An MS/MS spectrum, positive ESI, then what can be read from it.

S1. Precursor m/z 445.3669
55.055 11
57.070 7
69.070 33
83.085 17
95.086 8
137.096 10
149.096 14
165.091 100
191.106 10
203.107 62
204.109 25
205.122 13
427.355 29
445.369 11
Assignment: Composition C29H49O3+; not identified further. Likely class: Prenol lipids. Confidence 0.92. Observed at 558 s.
Peak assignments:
445.369 = C29H49O3+ precursor
427.355 = C29H47O2+
205.122 = C13H17O2+
203.107 = C13H15O2+
191.106 = C12H15O2+
165.091 = C10H13O2+
149.096 = C10H13O+
137.096 = C9H13O+
95.086 = C7H11+
83.085 = C6H11+
69.070 = C5H9+
57.070 = C4H9+
55.055 = C4H7+

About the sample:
Organism or sample type: Mus musculus
Acquired on: Q Exactive
Study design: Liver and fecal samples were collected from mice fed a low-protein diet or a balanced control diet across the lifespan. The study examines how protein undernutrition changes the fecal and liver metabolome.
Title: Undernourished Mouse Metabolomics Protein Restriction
